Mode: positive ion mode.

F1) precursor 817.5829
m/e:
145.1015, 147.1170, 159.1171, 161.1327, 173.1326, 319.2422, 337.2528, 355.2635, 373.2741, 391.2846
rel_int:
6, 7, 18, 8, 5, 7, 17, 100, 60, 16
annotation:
C11H13+, C11H15+, C12H15+, C12H17+, C13H17+, C24H31+, C24H33O+, C24H35O2+, C24H37O3+, C24H39O4+
What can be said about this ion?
The ion is C48H81O10+. Observed at 432 s.
Structure candidates for C24H40O5 [2M+H]+, most likely first: 30% Muricholic acid, CC(CCC(=O)O)C1CCC2C3C(O)C(O)C4CC(O)CCC4(C)C3CCC12C | 70% something else

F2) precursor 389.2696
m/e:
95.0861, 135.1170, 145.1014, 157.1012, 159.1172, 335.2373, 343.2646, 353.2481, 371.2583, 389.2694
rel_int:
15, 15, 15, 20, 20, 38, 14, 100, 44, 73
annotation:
C7H11+, C10H15+, C11H13+, C12H13+, C12H15+, C24H31O+ (loss of 3 H2O), C23H35O2+ (loss of CH2O2), C24H33O2+ (loss of 2 H2O), C24H35O3+ (loss of H2O), C24H37O4+ precursor
Best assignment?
The ion is C24H37O4+. Likely class: Steroids and steroid derivatives. Observed at 456 s.

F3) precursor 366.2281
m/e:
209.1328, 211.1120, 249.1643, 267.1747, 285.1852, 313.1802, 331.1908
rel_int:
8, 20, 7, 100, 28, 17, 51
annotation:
-, -, C19H21+, C19H23O+ (loss of CH9NO4), C19H25O2+ (loss of CH7NO3), C20H25O3+ (loss of 2 H2O + NH3), C20H27O4+ (loss of H2O + NH3)
Which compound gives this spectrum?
Likely formula C20H28O5 ([M+NH4]+, ion C20H32NO5+). Likely class: Prenol lipids. Observed at 365 s.

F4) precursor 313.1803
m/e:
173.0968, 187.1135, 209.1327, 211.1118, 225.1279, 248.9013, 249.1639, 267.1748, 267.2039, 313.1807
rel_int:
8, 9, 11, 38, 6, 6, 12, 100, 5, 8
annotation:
C12H13O+, -, C16H17+, C15H15O+, C16H17O+ (loss of C4H8O2), -, C19H21+ (loss of CH2O2 + H2O), C19H23O+ (loss of CH2O2), -, C20H25O3+ precursor
Identity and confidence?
The ion is C20H25O3+. Possibly an in-source product of F3. Observed at 366 s.

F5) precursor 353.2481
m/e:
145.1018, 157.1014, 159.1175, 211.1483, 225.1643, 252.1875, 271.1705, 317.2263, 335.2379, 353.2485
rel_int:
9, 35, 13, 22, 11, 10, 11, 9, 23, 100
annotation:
C11H13+, C12H13+, C12H15+, C16H19+, C17H21+, C19H24+•, C18H23O2+ (loss of C6H10), C24H29+ (loss of 2 H2O), C24H31O+ (loss of H2O), C24H33O2+ precursor
What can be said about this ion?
The ion is C24H33O2+. Possibly formed in the source. Observed at 361 s.

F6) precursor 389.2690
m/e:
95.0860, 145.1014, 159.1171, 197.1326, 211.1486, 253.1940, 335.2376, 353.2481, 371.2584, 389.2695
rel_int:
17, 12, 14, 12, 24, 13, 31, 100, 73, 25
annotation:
C7H11+, C11H13+, C12H15+, C15H17+, C16H19+, -, C24H31O+ (loss of 3 H2O), C24H33O2+ (loss of 2 H2O), C24H35O3+ (loss of H2O), C24H37O4+ precursor
Best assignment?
The ion is C24H37O4+. Observed at 381 s.

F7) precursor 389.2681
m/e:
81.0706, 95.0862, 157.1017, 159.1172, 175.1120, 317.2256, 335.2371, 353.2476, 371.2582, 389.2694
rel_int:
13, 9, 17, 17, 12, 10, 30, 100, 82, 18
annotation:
C6H9+, C7H11+, C12H13+, C12H15+, C12H15O+, -, C24H31O+ (loss of 3 H2O), C24H33O2+ (loss of 2 H2O), C24H35O3+ (loss of H2O), C24H37O4+ precursor
Annotation?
The ion is C24H37O4+. Likely class: Steroids and steroid derivatives. Observed at 421 s.

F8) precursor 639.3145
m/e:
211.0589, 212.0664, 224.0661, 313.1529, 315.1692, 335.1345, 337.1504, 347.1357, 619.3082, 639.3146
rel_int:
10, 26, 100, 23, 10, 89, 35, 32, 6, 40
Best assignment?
No confident match or formula. Observed at 483 s.

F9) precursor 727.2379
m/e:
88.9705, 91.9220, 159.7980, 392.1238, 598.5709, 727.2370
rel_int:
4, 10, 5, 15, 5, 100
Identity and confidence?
No confident match or formula. Observed at 430 s.

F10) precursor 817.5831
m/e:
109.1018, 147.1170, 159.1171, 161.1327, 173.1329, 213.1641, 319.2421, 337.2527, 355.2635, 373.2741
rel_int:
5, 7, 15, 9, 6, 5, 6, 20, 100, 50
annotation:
C8H13+, C11H15+, C12H15+, C12H17+, C13H17+, C16H21+, C24H31+, C24H33O+, C24H35O2+, C24H37O3+
Best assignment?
The ion is C48H81O10+. Likely class: Steroids and steroid derivatives. Observed at 420 s.
Structure candidates for C24H40O5 [2M+H]+, most likely first: 30% Muricholic acid, CC(CCC(=O)O)C1CCC2C3C(O)C(O)C4CC(O)CCC4(C)C3CCC12C | 70% something else

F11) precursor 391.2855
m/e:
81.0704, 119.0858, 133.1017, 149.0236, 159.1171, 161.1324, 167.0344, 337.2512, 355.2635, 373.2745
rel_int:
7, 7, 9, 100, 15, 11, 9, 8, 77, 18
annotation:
C6H9+, C9H11+, C10H13+, C8H5O3+, C12H15+, C12H17+, C8H7O4+, -, C24H35O2+ (loss of 2 H2O), C24H37O3+ (loss of H2O)
Annotation?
The ion is C24H39O4+. Observed at 461 s.

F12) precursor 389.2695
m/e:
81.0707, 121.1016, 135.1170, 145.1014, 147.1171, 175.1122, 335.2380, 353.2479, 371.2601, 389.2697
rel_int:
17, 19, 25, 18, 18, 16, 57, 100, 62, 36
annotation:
C6H9+, C9H13+, C10H15+, C11H13+, C11H15+, C12H15O+, C24H31O+ (loss of 3 H2O), C24H33O2+ (loss of 2 H2O), C24H35O3+ (loss of H2O), C24H37O4+ precursor
Identity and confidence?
The ion is C24H37O4+. Likely class: Steroids and steroid derivatives. Observed at 446 s.

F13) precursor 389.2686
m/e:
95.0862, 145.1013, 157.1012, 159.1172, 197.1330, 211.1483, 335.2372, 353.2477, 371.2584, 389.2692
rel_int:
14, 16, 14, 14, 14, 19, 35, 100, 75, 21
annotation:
C7H11+, C11H13+, C12H13+, C12H15+, C15H17+, C16H19+, C24H31O+ (loss of 3 H2O), C24H33O2+ (loss of 2 H2O), C24H35O3+ (loss of H2O), C24H37O4+ precursor
Best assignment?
The ion is C24H37O4+. Likely class: Steroids and steroid derivatives. Observed at 391 s.

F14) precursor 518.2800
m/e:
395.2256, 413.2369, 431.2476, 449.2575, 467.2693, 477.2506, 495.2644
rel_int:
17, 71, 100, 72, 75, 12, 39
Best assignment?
Not annotated. Observed at 483 s.

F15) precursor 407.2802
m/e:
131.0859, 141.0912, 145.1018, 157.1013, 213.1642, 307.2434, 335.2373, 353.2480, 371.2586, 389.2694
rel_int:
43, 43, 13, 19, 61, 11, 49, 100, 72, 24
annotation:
C10H11+, -, C11H13+, C12H13+, C16H21+, C23H31+, C24H31O+ (loss of H8O4), C24H33O2+ (loss of 3 H2O), C24H35O3+ (loss of 2 H2O), C24H37O4+ (loss of H2O)
What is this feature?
[M+H]+ of C24H38O5. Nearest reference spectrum 3-alpha-7-beta-12-keto, C1(O)CC2CC(O)CCC2(C)C2CC(=O)C3(C)C(C(C)CCC(=O)O)CCC3C12; the fit is partial, so an isomer is as likely. Could also be CC(CCC(=O)O)C1CCC2C3C(=O)C(O)C4CC(O)CCC4(C)C3CCC12C. Observed at 449 s.

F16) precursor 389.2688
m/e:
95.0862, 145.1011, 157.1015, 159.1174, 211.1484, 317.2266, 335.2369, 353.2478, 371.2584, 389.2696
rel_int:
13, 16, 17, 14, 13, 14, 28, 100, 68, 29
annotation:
C7H11+, C11H13+, C12H13+, C12H15+, C16H19+, C24H29+ (loss of H8O4), C24H31O+ (loss of 3 H2O), C24H33O2+ (loss of 2 H2O), C24H35O3+ (loss of H2O), C24H37O4+ precursor
What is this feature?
The ion is C24H37O4+. Observed at 403 s.

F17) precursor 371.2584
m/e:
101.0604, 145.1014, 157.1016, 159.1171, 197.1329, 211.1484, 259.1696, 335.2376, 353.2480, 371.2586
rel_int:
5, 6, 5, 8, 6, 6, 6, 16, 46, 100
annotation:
C5H9O2+, C11H13+, C12H13+, C12H15+, C15H17+, C16H19+, C17H23O2+, C24H31O+ (loss of 2 H2O), C24H33O2+ (loss of H2O), C24H35O3+ precursor
Identity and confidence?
The ion is C24H35O3+. Possibly formed in the source. Observed at 385 s.

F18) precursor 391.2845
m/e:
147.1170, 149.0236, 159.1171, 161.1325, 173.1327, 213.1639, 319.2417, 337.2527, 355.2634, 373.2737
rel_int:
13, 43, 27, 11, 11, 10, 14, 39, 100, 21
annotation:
C11H15+, C8H5O3+, C12H15+, C12H17+, C13H17+, C16H21+, C24H31+ (loss of H8O4), C24H33O+ (loss of 3 H2O), C24H35O2+ (loss of 2 H2O), C24H37O3+ (loss of H2O)
What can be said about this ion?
The ion is C24H39O4+. Likely class: Steroids and steroid derivatives. Observed at 408 s.

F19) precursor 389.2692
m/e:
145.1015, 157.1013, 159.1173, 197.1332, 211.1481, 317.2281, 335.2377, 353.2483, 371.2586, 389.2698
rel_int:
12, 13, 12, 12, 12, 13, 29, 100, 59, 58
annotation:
C11H13+, C12H13+, C12H15+, C15H17+, C16H19+, C24H29+ (loss of H8O4), C24H31O+ (loss of 3 H2O), C24H33O2+ (loss of 2 H2O), C24H35O3+ (loss of H2O), C24H37O4+ precursor
Best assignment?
3alpha,6beta,7beta,12alpha-Tetrahydroxy-5beta-cholan-24-oic Acid, C24H40O6, [M+H-2H2O]+, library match (level 2). SMILES C1CC(C(C)CCC(=O)O)C2(C)C(O)CC3C(C(O)C(O)C4CC(O)CCC43C)C12 Alternative with the same formula: 1beta-Hydroxycholic acid (CC(CCC(=O)O)C1CCC2C3C(O)CC4CC(O)CC(O)C4(C)C3CC(O)C12C). Observed at 427 s.

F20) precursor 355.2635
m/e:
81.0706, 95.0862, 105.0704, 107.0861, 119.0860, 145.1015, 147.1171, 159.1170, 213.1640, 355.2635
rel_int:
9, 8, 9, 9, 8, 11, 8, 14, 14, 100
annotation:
C6H9+, C7H11+, C8H9+, C8H11+, C9H11+, C11H13+, C11H15+, C12H15+, C16H21+, C24H35O2+ precursor
What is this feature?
The ion is C24H35O2+. Observed at 391 s.

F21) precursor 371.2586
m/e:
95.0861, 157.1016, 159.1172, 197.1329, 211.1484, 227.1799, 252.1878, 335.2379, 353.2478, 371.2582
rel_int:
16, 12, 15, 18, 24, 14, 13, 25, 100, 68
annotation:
C7H11+, C12H13+, C12H15+, C15H17+, C16H19+, C17H23+, C19H24+•, C24H31O+ (loss of 2 H2O), C24H33O2+ (loss of H2O), C24H35O3+ precursor
What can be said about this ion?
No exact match. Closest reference: 3a,4b,7a-trihydroxy-5b-cholanoic acid, CC(CCC(=O)O)C1CCC2C3C(O)CC4C(O)C(O)CCC4(C)C3CCC12C ([M+H-2H2O]+ 373.2737), shifted by -2.0157 (-H2). That gives C24H35O3+. Treat the relationship as a lead only. Observed at 380 s.

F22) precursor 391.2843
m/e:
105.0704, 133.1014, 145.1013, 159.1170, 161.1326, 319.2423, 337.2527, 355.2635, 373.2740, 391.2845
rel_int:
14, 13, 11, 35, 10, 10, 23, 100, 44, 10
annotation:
C8H9+, C10H13+, C11H13+, C12H15+, C12H17+, C24H31+ (loss of H8O4), C24H33O+ (loss of 3 H2O), C24H35O2+ (loss of 2 H2O), C24H37O3+ (loss of H2O), C24H39O4+ precursor
What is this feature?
The ion is C24H39O4+. Observed at 432 s.

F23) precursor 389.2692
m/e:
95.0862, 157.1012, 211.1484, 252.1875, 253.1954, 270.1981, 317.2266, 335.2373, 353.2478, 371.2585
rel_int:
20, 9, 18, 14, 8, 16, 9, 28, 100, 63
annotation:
C7H11+, C12H13+, C16H19+, C19H24+•, C19H25+, C19H26O+•, C24H29+ (loss of H8O4), C24H31O+ (loss of 3 H2O), C24H33O2+ (loss of 2 H2O), C24H35O3+ (loss of H2O)
Which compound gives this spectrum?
The ion is C24H37O4+. Observed at 375 s.

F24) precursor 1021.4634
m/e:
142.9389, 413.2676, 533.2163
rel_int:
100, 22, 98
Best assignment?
No confident match or formula. Observed at 395 s.

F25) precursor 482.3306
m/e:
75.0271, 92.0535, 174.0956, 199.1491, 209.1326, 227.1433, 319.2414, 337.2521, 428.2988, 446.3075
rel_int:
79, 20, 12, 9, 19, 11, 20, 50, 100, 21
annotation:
C3H7S+, C3H10NS+, C8H16NOS+, C15H19+, C16H17+, C16H19O+, -, C24H33O+, C27H42NOS+ (loss of 3 H2O), -
What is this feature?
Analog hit: Met-CA | CSCCC(NC(=O)CCC(C)C1CCC2C3C(O)CC4CC(O)CCC4(C)C3CC(O)C12C)C(=O)O | [M+H]+ | delta -58.0055 | -C2H2O2. Formula C27H47NO4S, [M+H]+. Treat the relationship as a lead only. Observed at 473 s.

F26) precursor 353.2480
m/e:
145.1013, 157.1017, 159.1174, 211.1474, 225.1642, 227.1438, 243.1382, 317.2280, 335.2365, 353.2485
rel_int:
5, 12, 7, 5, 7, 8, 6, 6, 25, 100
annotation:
C11H13+, C12H13+, C12H15+, -, C17H21+, C16H19O+, C16H19O2+, C24H29+ (loss of 2 H2O), C24H31O+ (loss of H2O), C24H33O2+ precursor
What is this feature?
The ion is C24H33O2+. Possibly formed in the source. Observed at 383 s.

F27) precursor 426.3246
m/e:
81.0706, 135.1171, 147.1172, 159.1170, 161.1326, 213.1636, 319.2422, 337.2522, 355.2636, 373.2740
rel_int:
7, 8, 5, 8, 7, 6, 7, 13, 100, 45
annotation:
C6H9+, C10H15+, C11H15+, C12H15+, C12H17+, C16H21+, -, C24H33O+ (loss of H11NO4), C24H35O2+ (loss of H9NO3), C24H37O3+ (loss of 2 H2O + NH3)
Which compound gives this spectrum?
[M+NH4]+ of C24H40O5: cholic acid, CC(CCC(=O)O)C1CCC2C3C(O)CC4CC(O)CCC4(C)C3CC(O)C12C, or an isomer much like it. Observed at 400 s.
Structure candidates for C24H40O5 [M+NH4]+, most likely first: 44% cholic acid, CC(CCC(=O)O)C1CCC2C3C(O)CC4CC(O)CCC4(C)C3CC(O)C12C | 10% Muricholic acid, CC(CCC(=O)O)C1CCC2C3C(O)C(O)C4CC(O)CCC4(C)C3CCC12C | 7% CC(CCC(=O)O)C1C(O)CC2C3C(O)CC4CCCCC4(C)C3CC(O)C21C | 5% CC(CCC(=O)O)C1CC(O)C2C3CCC4CC(O)CCC4(C)C3C(O)CC12C | 4% 1,3,12-Trihydroxycholan-24-oic acid, CC(CCC(=O)O)C1CCC2C3CCC4CC(O)CC(O)C4(C)C3CC(O)C12C | 30% something else

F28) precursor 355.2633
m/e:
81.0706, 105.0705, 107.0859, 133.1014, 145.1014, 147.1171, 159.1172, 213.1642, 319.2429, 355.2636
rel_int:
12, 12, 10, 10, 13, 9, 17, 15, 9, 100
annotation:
C6H9+, C8H9+, C8H11+, C10H13+, C11H13+, C11H15+, C12H15+, C16H21+, C24H31+ (loss of 2 H2O), C24H35O2+ precursor
Annotation?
The ion is C24H35O2+. Observed at 402 s.

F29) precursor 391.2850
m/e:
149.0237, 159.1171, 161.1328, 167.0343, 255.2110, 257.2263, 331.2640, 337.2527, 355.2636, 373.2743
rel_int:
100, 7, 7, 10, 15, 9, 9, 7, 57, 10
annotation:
C8H5O3+, C12H15+, C12H17+, C8H7O4+, C19H27+, C19H29+, C22H35O2+ (loss of C2H4O2), C24H33O+ (loss of 3 H2O), C24H35O2+ (loss of 2 H2O), C24H37O3+ (loss of H2O)
Annotation?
The ion is C24H39O4+. Likely class: Steroids and steroid derivatives. Observed at 468 s.

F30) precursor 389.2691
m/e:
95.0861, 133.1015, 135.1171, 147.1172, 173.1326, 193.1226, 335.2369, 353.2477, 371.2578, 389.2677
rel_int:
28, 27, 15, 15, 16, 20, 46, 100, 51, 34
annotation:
C7H11+, C10H13+, C10H15+, C11H15+, C13H17+, C12H17O2+, C24H31O+ (loss of 3 H2O), C24H33O2+ (loss of 2 H2O), C24H35O3+ (loss of H2O), C24H37O4+ precursor
What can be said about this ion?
The ion is C24H37O4+. Observed at 482 s.
Structure candidates, most likely first: 30% CC(CCC(=O)O)C1CCC2C3C(=O)C(O)C4CC(O)CCC4(C)C3CCC12C as [M+H-H2O]+ | 7% 9(11),(5beta)-Cholenic acid-3alpha-ol-12-one, CC(CCC(=O)O)C1CCC2C3CCC4CC(O)CCC4(C)C3=CC(=O)C12C as [M+H]+ | 5% 3beta-Hydroxy-11-oxo-5beta-chol-8-en-24-oic Acid, CC(CCC(=O)O)C1CCC2C3=C(C(=O)CC21C)C1(C)CCC(O)CC1CC3 as [M+H]+ | 4% 3,6-Diketocholanic acid, CC(CCC(=O)O)C1CCC2C3CC(=O)C4CC(=O)CCC4(C)C3CCC12C as [M+H]+ | 54% something else

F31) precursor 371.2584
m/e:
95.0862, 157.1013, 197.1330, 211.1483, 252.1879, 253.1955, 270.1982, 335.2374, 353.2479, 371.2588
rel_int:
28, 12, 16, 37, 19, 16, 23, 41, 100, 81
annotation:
C7H11+, C12H13+, C15H17+, C16H19+, C19H24+•, C19H25+, C19H26O+•, C24H31O+ (loss of 2 H2O), C24H33O2+ (loss of H2O), C24H35O3+ precursor
Annotation?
The ion is C24H35O3+. Observed at 374 s.

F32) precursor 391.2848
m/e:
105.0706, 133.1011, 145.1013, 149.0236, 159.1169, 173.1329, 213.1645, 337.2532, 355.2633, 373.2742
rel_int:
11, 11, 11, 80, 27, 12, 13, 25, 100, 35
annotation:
C8H9+, C10H13+, C11H13+, C8H5O3+, C12H15+, C13H17+, C16H21+, C24H33O+ (loss of 3 H2O), C24H35O2+ (loss of 2 H2O), C24H37O3+ (loss of H2O)
What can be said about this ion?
The ion is C24H39O4+. Likely class: Steroids and steroid derivatives. Observed at 438 s.

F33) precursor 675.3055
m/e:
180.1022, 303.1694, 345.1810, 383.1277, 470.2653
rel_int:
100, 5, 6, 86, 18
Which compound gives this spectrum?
Unknown. Observed at 363 s.

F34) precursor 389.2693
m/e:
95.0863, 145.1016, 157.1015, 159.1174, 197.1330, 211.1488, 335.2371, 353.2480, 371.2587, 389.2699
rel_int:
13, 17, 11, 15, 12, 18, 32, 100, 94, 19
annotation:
C7H11+, C11H13+, C12H13+, C12H15+, C15H17+, C16H19+, C24H31O+ (loss of 3 H2O), C24H33O2+ (loss of 2 H2O), C24H35O3+ (loss of H2O), C24H37O4+ precursor
Annotation?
The ion is C24H37O4+. Observed at 386 s.

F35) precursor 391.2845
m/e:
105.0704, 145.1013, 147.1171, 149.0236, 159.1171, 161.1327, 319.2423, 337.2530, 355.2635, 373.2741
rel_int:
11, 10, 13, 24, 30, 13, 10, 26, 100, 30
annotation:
C8H9+, C11H13+, C11H15+, C8H5O3+, C12H15+, C12H17+, C24H31+ (loss of H8O4), C24H33O+ (loss of 3 H2O), C24H35O2+ (loss of 2 H2O), C24H37O3+ (loss of H2O)
What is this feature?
Likely formula C24H38O4 ([M+H]+, ion C24H39O4+). Observed at 419 s.
Structure candidates for C24H38O4 [M+H]+, most likely first: 9% CC(CCC(=O)O)C1CCC2C3CC(=O)C4CC(O)CCC4(C)C3CCC12C | 5% 3beta,7beta-Dihydroxychol-5-en-24-oic Acid, CC(CCC(=O)O)C1CCC2C3C(O)C=C4CC(O)CCC4(C)C3CCC12C | 86% something else

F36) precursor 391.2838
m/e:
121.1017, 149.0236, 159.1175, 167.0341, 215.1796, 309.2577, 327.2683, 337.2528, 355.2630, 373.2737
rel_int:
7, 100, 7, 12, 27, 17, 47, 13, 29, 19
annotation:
C9H13+, C8H5O3+, C12H15+, C8H7O4+, C16H23+, C23H33+ (loss of CH6O4), C23H35O+ (loss of CH2O2 + H2O), C24H33O+ (loss of 3 H2O), C24H35O2+ (loss of 2 H2O), C24H37O3+ (loss of H2O)
Best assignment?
Level 3: C24H38O4 | [M+H]+ | 12-Ketolithocholic acid or isomer | OC(=O)CCC(C)C1CCC2C3CCC4CC(O)CCC4(C)C3CC(=O)C12C. Observed at 473 s.

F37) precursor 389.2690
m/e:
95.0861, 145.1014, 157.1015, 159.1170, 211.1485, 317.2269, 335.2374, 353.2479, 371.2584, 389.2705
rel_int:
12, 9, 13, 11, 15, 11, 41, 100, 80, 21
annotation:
C7H11+, C11H13+, C12H13+, C12H15+, C16H19+, C24H29+ (loss of H8O4), C24H31O+ (loss of 3 H2O), C24H33O2+ (loss of 2 H2O), C24H35O3+ (loss of H2O), C24H37O4+ precursor
Identity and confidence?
The ion is C24H37O4+. Observed at 365 s.

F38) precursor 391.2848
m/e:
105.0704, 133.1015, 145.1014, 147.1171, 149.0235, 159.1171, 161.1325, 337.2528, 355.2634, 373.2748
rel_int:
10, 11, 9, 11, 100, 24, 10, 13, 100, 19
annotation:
C8H9+, C10H13+, C11H13+, C11H15+, C8H5O3+, C12H15+, C12H17+, C24H33O+ (loss of 3 H2O), C24H35O2+ (loss of 2 H2O), C24H37O3+ (loss of H2O)
Identity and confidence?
The ion is C24H39O4+. Observed at 479 s.

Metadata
Organism or sample type: Mus musculus
Mass spectrometer: Q Exactive
Time: day 96
Method: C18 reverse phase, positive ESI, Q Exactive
Treatment: normal chow diet (control)
Extract: methanol-water (4:1)
Material: feces
Health: healthy
Project: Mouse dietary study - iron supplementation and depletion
